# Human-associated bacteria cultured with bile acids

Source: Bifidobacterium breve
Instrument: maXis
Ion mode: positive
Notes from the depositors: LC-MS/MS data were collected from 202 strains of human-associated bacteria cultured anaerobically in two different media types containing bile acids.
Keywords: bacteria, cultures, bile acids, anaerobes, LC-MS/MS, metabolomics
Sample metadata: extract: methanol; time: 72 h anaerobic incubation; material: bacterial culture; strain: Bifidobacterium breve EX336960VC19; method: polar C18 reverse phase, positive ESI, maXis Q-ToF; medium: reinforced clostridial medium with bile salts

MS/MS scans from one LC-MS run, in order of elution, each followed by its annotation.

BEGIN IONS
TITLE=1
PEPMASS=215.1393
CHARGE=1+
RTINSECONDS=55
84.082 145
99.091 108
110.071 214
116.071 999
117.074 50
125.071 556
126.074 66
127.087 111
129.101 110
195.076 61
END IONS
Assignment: C10H19N2O3+; most likely C10H18N2O3 as [M+H]+. No structure assigned. Class: Carboxylic acids and derivatives.
Ranked candidates for C10H18N2O3 [M+H]+: Valylproline, CC(C)C(N)C(=O)N1CCCC1C(=O)O, p=24%; something else, p=76%
Peak formulas, by exact mass: 99.091 = C5H11N2+; 116.071 = C5H10NO2+ (loss of C5H9NO); 125.071 = C6H9N2O+ (loss of C4H10O2); 127.087 = C6H11N2O+ (loss of C4H8O2)

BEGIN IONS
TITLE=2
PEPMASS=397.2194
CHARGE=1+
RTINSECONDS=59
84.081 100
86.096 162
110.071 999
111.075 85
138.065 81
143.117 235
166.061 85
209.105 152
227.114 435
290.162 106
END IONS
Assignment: C17H29N6O5+; most likely C17H28N6O5 as [M+H]+. No structure assigned. Class: Polypeptides.
Ranked candidates for C17H28N6O5 [M+H]+: CC(C)CC(NC(=O)CN)C(=O)NC(Cc1cnc[nH]1)C(=O)NC(C)C(=O)O (in silico), p=12%; CCC(C)C(NC(=O)CN)C(=O)NC(Cc1cnc[nH]1)C(=O)NC(C)C(=O)O (in silico), p=10%; something else, p=78%
Peak formulas, by exact mass: 84.081 = C5H10N+; 86.096 = C5H12N+; 110.071 = C5H8N3+; 166.061 = C7H8N3O2+; 227.114 = C9H15N4O3+

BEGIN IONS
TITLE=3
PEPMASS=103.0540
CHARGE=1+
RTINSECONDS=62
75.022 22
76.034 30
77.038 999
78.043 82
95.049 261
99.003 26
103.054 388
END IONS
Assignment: The ion is C8H7+.
Peak formulas, by exact mass: 77.038 = C6H5+ (loss of C2H2); 103.054 = precursor

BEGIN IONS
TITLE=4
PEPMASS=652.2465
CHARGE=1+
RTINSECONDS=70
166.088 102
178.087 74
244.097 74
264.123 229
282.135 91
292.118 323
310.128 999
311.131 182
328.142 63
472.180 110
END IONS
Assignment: C27H42NO17+; most likely C27H41NO17 as [M+H]+. No structure assigned.
Peak formulas, by exact mass: 178.087 = C10H12NO2+; 244.097 = C14H14NO3+; 264.123 = C14H18NO4+; 282.135 = C14H20NO5+; 292.118 = C15H18NO5+; 310.128 = C15H20NO6+; 472.180 = C21H30NO11+

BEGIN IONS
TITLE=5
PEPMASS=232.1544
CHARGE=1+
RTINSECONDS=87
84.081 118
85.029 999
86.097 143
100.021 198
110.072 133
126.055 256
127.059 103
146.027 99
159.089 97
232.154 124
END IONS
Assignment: [M+H]+ of CAR 4:0, C11H21NO4 (rule-based lipid annotation).
Peak formulas, by exact mass: 84.081 = C5H10N+; 85.029 = C4H5O2+; 86.097 = C5H12N+; 126.055 = C6H8NO2+; 232.154 = precursor

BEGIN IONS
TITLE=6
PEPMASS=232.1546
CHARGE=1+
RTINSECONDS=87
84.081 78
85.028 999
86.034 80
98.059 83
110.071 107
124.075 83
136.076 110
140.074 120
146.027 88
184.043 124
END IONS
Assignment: The ion is C11H22NO4+.
Peak formulas, by exact mass: 84.081 = C5H10N+; 85.028 = C4H5O2+; 98.059 = C5H8NO+; 124.075 = C7H10NO+; 136.076 = C8H10NO+ (loss of C3H12O3)

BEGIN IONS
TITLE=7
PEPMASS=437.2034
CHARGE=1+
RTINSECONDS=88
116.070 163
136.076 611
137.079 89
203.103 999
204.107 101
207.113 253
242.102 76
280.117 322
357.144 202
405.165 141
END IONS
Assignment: C20H29N4O7+; most likely C20H28N4O7 as [M+H]+. No structure assigned. Class: Polypeptides.
Peak formulas, by exact mass: 116.070 = C5H10NO2+; 136.076 = C8H10NO+; 203.103 = C8H15N2O4+; 207.113 = C11H15N2O2+; 242.102 = C11H16NO5+; 280.117 = C14H18NO5+; 357.144 = C19H21N2O5+ (loss of CH8N2O2)

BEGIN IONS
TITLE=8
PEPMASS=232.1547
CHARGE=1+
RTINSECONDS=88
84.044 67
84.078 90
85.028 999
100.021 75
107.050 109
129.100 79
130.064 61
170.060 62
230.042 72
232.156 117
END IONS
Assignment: The ion is C11H22NO4+.
Peak formulas, by exact mass: 84.044 = C4H6NO+; 85.028 = C4H5O2+; 107.050 = C7H7O+; 232.156 = precursor

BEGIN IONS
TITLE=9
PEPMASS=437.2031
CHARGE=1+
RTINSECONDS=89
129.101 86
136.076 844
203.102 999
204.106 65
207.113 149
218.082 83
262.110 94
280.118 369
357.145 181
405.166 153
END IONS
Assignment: C20H29N4O7+; most likely C20H28N4O7 as [M+H]+. No structure assigned. Class: Polypeptides.
Peak formulas, by exact mass: 129.101 = C6H13N2O+; 136.076 = C8H10NO+; 203.102 = C8H15N2O4+; 207.113 = C11H15N2O2+; 218.082 = C12H12NO3+; 280.118 = C14H18NO5+; 357.145 = C19H21N2O5+ (loss of CH8N2O2)

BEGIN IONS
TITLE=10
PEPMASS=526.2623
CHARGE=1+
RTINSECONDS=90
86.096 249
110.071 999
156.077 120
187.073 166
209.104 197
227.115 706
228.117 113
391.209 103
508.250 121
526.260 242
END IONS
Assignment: C22H36N7O8+; most likely C22H35N7O8 as [M+H]+. No structure assigned. Class: Polypeptides.
Ranked candidates for C22H35N7O8 [M+H]+: CCC(C)C(NC(=O)CNC(=O)C(N)CCC(=O)O)C(=O)NC(Cc1cnc[nH]1)C(=O)NC(C)C(=O)O (in silico), p=14%; CC(C)CC(NC(=O)CNC(=O)C(N)CCC(=O)O)C(=O)NC(Cc1cnc[nH]1)C(=O)NC(C)C(=O)O, p=8%; something else, p=78%
Peak formulas, by exact mass: 86.096 = C5H12N+; 110.071 = C5H8N3+; 156.077 = C6H10N3O2+; 187.073 = C8H7N6+; 227.115 = C9H15N4O3+; 508.250 = C22H34N7O7+ (loss of H2O); 526.260 = precursor

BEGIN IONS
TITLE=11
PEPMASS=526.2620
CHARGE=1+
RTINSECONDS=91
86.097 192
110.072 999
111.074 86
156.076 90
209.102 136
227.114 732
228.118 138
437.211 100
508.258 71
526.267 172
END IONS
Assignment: C22H36N7O8+; most likely C22H35N7O8 as [M+H]+. No structure assigned. Class: Polypeptides.
Ranked candidates for C22H35N7O8 [M+H]+: CCC(C)C(NC(=O)CNC(=O)C(N)CCC(=O)O)C(=O)NC(Cc1cnc[nH]1)C(=O)NC(C)C(=O)O (in silico), p=14%; CC(C)CC(NC(=O)CNC(=O)C(N)CCC(=O)O)C(=O)NC(Cc1cnc[nH]1)C(=O)NC(C)C(=O)O, p=8%; something else, p=78%
Peak formulas, by exact mass: 86.097 = C5H12N+; 110.072 = C5H8N3+; 156.076 = C6H10N3O2+; 227.114 = C9H15N4O3+; 526.267 = precursor

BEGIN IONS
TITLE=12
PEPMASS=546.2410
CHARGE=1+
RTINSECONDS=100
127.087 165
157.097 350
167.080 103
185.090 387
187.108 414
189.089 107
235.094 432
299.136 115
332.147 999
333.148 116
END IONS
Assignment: C22H36N5O11+; most likely C22H35N5O11 as [M+H]+. No structure assigned. Class: Polypeptides.
Ranked candidates for C22H35N5O11 [M+H]+: CC(C)C(NC(=O)C(N)CC(=O)O)C(=O)N1CCCC1C(=O)NC(CO)C(=O)NC(CCC(=O)O)C(=O)O (in silico), p=22%; something else, p=78%
Peak formulas, by exact mass: 127.087 = C6H11N2O+; 157.097 = C7H13N2O2+; 167.080 = C6H9N5O+•; 185.090 = C6H11N5O2+•; 187.108 = C8H15N2O3+; 189.089 = C10H11N3O+•; 235.094 = C8H15N2O6+; 299.136 = C12H19N4O5+

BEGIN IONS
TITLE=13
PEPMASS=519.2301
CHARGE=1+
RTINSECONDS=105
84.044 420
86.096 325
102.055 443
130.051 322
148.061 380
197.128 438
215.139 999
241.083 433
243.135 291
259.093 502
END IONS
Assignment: C21H35N4O11+; most likely C21H34N4O11 as [M+H]+. No structure assigned. Class: Polypeptides.
Ranked candidates for C21H34N4O11 [M+H]+: CC(C)CC(NC(=O)C(N)CCC(=O)O)C(=O)NC(CCC(=O)O)C(=O)NC(CCC(=O)O)C(=O)O (in silico), p=15%; something else, p=85%
Peak formulas, by exact mass: 84.044 = C4H6NO+; 86.096 = C5H12N+; 102.055 = C4H8NO2+; 130.051 = C5H8NO3+; 148.061 = C5H10NO4+; 197.128 = C10H17N2O2+; 215.139 = C10H19N2O3+; 241.083 = C10H13N2O5+; 243.135 = C11H19N2O4+; 259.093 = C10H15N2O6+

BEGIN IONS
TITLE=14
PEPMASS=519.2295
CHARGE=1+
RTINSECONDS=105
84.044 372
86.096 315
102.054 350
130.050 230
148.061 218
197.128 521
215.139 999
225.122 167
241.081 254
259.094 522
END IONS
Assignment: C21H35N4O11+; most likely C21H34N4O11 as [M+H]+. No structure assigned. Class: Polypeptides.
Ranked candidates for C21H34N4O11 [M+H]+: CC(C)CC(NC(=O)C(N)CCC(=O)O)C(=O)NC(CCC(=O)O)C(=O)NC(CCC(=O)O)C(=O)O (in silico), p=15%; something else, p=85%
Peak formulas, by exact mass: 84.044 = C4H6NO+; 86.096 = C5H12N+; 102.054 = C4H8NO2+; 130.050 = C5H8NO3+; 148.061 = C5H10NO4+; 197.128 = C10H17N2O2+; 215.139 = C10H19N2O3+; 225.122 = C11H17N2O3+; 241.081 = C10H13N2O5+; 259.094 = C10H15N2O6+

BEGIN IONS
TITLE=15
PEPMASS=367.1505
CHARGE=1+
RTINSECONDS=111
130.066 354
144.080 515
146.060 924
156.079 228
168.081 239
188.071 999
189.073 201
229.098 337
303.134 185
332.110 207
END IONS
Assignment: Tentative: 1-beta-D-Glucopyranosyl-L-tryptophan (C17H22N2O7, [M+H]+), c1ccc2c(CC(N)C(=O)O)cn(C3OC(CO)C(O)C(O)C3O)c2c1, or a close isomer.
Peak formulas, by exact mass: 130.066 = C9H8N+; 144.080 = C10H10N+; 146.060 = C9H8NO+; 168.081 = C12H10N+; 188.071 = C11H10NO2+; 229.098 = C13H13N2O2+; 303.134 = C16H19N2O4+ (loss of CH2O2 + H2O)

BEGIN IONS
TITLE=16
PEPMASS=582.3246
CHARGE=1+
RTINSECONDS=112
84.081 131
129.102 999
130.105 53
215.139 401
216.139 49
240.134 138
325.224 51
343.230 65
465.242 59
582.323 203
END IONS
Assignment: C26H44N7O8+; most likely C26H43N7O8 as [M+H]+. No structure assigned. Class: Polypeptides.
Peak formulas, by exact mass: 84.081 = C5H10N+; 129.102 = C6H13N2O+; 215.139 = C10H19N2O3+; 216.139 = C14H18NO+; 240.134 = C11H18N3O3+; 343.230 = C11H31N6O6+; 582.323 = precursor

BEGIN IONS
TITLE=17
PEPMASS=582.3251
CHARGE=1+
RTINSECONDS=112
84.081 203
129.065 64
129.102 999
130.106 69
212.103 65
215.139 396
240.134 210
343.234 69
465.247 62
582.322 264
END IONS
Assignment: C26H44N7O8+; most likely C26H43N7O8 as [M+H]+. No structure assigned. Class: Polypeptides.
Peak formulas, by exact mass: 84.081 = C5H10N+; 129.065 = C5H9N2O2+; 129.102 = C6H13N2O+; 212.103 = C9H14N3O3+; 215.139 = C10H19N2O3+; 240.134 = C11H18N3O3+; 343.234 = C16H31N4O4+; 582.322 = precursor

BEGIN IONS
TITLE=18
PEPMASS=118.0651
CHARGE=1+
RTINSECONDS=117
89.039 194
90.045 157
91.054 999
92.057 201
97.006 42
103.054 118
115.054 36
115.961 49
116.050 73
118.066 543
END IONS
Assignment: The ion is C8H8N+.
Peak formulas, by exact mass: 89.039 = C7H5+ (loss of CH3N); 91.054 = C7H7+ (loss of HCN); 118.066 = precursor

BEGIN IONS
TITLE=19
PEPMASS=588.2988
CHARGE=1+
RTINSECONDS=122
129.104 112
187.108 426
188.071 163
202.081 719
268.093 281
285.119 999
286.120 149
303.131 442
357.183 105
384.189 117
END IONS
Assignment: C24H42N7O10+; most likely C24H41N7O10 as [M+H]+. No structure assigned. Class: Carboxylic acids and derivatives.
Peak formulas, by exact mass: 187.108 = C8H15N2O3+; 188.071 = C11H10NO2+; 303.131 = C11H19N4O6+

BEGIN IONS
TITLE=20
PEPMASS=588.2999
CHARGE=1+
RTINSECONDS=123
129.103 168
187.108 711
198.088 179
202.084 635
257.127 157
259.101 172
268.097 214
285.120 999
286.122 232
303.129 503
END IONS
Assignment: C24H42N7O10+; most likely C24H41N7O10 as [M+H]+. No structure assigned.
Peak formulas, by exact mass: 187.108 = C8H15N2O3+; 198.088 = C8H12N3O3+; 202.084 = C8H8N7+; 259.101 = C8H19O9+; 268.097 = C16H14NO3+; 285.120 = C11H17N4O5+

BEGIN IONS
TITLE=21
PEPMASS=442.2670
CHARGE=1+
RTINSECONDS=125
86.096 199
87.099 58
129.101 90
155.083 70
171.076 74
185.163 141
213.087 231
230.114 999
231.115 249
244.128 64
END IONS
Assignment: C20H36N5O6+; most likely C20H35N5O6 as [M+H]+. No structure assigned.
Ranked candidates for C20H35N5O6 [M+H]+: CC(C)CC(N)C(=O)NC(C(=O)N1CCCC1C(=O)NC(CC(N)=O)C(=O)O)C(C)C (in silico), p=9%; CCC(C)C(N)C(=O)NC(C(=O)N1CCCC1C(=O)NC(CC(N)=O)C(=O)O)C(C)C (in silico), p=6%; something else, p=85%
Peak formulas, by exact mass: 86.096 = C5H12N+; 171.076 = C7H11N2O3+; 213.087 = C9H13N2O4+; 230.114 = C9H16N3O4+

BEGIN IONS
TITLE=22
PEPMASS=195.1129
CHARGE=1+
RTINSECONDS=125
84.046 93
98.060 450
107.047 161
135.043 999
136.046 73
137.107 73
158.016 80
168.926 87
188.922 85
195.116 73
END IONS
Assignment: C10H15N2O2+; most likely C10H14N2O2 as [M+H]+. No structure assigned.
Peak formulas, by exact mass: 98.060 = C5H8NO+ (loss of C5H7NO); 135.043 = C8H7O2+ (loss of C2H8N2); 137.107 = C8H13N2+ (loss of C2H2O2)

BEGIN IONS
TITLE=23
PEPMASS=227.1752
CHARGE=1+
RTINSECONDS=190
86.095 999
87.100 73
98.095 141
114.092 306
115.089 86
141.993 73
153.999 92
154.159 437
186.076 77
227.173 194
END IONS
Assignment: The ion is C12H23N2O2+. Class: Carboxylic acids and derivatives.
Peak formulas, by exact mass: 86.095 = C5H12N+; 114.092 = C6H12NO+; 154.159 = C10H20N+ (loss of C2H3NO2)

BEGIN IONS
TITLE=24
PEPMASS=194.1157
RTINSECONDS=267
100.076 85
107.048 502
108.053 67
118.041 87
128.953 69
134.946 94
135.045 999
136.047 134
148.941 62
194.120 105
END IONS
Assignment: Not annotated.

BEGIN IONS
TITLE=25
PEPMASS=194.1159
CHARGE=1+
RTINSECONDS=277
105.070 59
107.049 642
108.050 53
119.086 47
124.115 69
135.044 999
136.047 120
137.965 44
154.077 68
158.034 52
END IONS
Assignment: The ion is C11H16NO2+.
Peak formulas, by exact mass: 105.070 = C8H9+ (loss of C3H7NO2); 107.049 = C7H7O+ (loss of C4H9NO); 119.086 = C9H11+ (loss of C2H5NO2); 135.044 = C8H7O2+ (loss of C3H9N)

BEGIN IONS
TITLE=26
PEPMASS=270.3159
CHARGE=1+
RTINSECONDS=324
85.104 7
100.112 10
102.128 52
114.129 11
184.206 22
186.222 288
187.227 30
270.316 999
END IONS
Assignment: The ion is C18H40N+. Class: Organonitrogen compounds.
Peak formulas, by exact mass: 102.128 = C6H16N+; 184.206 = C12H26N+ (loss of C6H14); 186.222 = C12H28N+ (loss of C6H12); 270.316 = precursor

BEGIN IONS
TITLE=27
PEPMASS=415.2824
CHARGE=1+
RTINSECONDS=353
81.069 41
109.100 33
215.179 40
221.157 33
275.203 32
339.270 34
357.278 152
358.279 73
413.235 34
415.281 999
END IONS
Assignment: [M+Na]+ of C24H40O4: ChenoDeoxyCholic acid, CC(CCC(=O)O)C1CCC2C3C(O)CC4CC(O)CCC4(C)C3CCC12C, or an isomer much like it. Class: Steroids and steroid derivatives.
Ranked candidates for C24H40O4 [M+Na]+: Deoxycholic acid, CC(CCC(=O)O)C1CCC2C3CCC4CC(O)CCC4(C)C3CC(O)C12C, p=30%; ChenoDeoxyCholic acid, CC(CCC(=O)O)C1CCC2C3C(O)CC4CC(O)CCC4(C)C3CCC12C, p=6%; CC(CCC(=O)O)C1CCC2C3CCC4CC(O)CCC4(C)C3C(O)CC12C, p=5%; Hyodeoxycholic acid, CC(CCC(=O)O)C1CCC2C3CC(O)C4CC(O)CCC4(C)C3CCC12C, p=3%; something else, p=56%
Peak formulas, by exact mass: 81.069 = C6H9+; 109.100 = C8H13+; 215.179 = C16H23+; 339.270 = C24H35O+ (loss of H5NaO3); 415.281 = precursor

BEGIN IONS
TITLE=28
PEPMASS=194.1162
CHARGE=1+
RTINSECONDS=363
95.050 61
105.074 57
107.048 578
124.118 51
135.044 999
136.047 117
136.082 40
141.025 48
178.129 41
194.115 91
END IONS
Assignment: The ion is C11H16NO2+.
Ranked candidates: (4-carboxyphenyl)methyl-trimethylazanium, C[N+](C)(C)Cc1ccc(C(=O)O)cc1 as [M]+, p=14%; 2-phenyl-2-(trimethylazaniumyl)acetate, C[N+](C)(C)C(C(=O)[O-])c1ccccc1 as [M+H]+, p=3%; C[N+](C)(C)CC(=O)c1ccc(O)cc1 as [M]+ (in silico), p=3%; something else, p=80%
Peak formulas, by exact mass: 107.048 = C7H7O+ (loss of C4H9NO); 135.044 = C8H7O2+ (loss of C3H9N)

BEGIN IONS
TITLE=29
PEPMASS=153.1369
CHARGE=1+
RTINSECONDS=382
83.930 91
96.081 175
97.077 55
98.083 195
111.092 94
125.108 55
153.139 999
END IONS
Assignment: The ion is C9H17N2+.
Peak formulas, by exact mass: 96.081 = C6H10N+ (loss of C3H7N); 97.077 = C5H9N2+ (loss of C4H8); 111.092 = C6H11N2+ (loss of C3H6); 153.139 = precursor
